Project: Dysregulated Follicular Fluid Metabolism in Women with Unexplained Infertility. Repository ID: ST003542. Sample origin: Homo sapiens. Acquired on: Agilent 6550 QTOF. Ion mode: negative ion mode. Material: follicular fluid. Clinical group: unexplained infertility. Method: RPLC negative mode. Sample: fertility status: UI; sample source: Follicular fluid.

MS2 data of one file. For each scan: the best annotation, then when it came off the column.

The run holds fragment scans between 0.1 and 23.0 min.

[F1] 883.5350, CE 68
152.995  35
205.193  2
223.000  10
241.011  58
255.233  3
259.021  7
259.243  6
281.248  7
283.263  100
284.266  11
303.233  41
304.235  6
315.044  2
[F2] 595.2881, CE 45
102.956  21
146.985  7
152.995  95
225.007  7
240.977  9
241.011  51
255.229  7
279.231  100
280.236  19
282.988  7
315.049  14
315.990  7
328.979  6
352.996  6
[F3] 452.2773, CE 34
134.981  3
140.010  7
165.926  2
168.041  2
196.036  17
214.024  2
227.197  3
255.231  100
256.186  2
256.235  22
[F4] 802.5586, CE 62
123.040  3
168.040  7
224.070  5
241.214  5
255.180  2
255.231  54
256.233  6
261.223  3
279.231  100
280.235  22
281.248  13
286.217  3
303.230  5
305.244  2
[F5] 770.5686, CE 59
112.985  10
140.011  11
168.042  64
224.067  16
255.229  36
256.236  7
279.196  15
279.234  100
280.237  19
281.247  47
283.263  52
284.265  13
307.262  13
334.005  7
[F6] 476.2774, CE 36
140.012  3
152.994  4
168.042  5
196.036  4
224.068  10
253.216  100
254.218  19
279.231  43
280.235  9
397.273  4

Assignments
F1 (883.5350): Ion C47H80O13P-, likely [M-H]- of C47H81O13P; structure open. Class: Glycerophospholipids. RT = 664 s.
Peaks:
  283.263 C18H35O2-
  281.248 C18H33O2-
  223.000 C6H8O7P-
  152.995 C3H6O5P-
F2 (595.2881): [M-H]- of LPI 18:2, C27H49O12P (rule-based lipid annotation). RT = 529 s.
Peaks:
  315.049 C16H11O7-
  279.231 C18H31O2-
  255.229 C16H31O2-
  241.011 C6H10O8P-
  152.995 C3H6O5P-
  146.985 C4H4O4P-
F3 (452.2773): lysophosphatidylethanolamine; LPE 16:0; C21H44NO7P; [M-H]-. The spectrum gives chain length, not branching or attachment site. RT = 523 s.
Peaks:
  255.231 C16H31O2-
  196.036 C5H11NO5P-
F4 (802.5586): Lipid PC 34:2 (C42H80NO8P, [M+HCOO]-); chains and positions are not fixed. RT = 657 s.
Peaks:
  303.230 C20H31O2-
  279.231 C18H31O2-
  255.231 C16H31O2-
  241.214 C15H29O2-
  224.070 C14H10NO2-
F5 (770.5686): Lipid: PE 18:0_20:2 (C43H82NO8P, [M-H]-). Chain lengths come from the fragments; sn-positions and double-bond positions are open. RT = 690 s.
Peaks:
  307.262 C20H35O2-
  283.263 C18H35O2-
  281.247 C18H33O2-
  255.229 C16H31O2-
  224.067 C7H15NO5P-
  168.042 C4H11NO4P-
  140.011 C2H7NO4P-
F6 (476.2774): Lipid: LPE 18:2 (C23H44NO7P, [M-H]-). Double-bond position and branching are not determined. RT = 497 s.
Peaks:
  279.231 C18H31O2-
  253.216 C16H29O2-
  224.068 C7H15NO5P-
  168.042 C4H11NO4P-
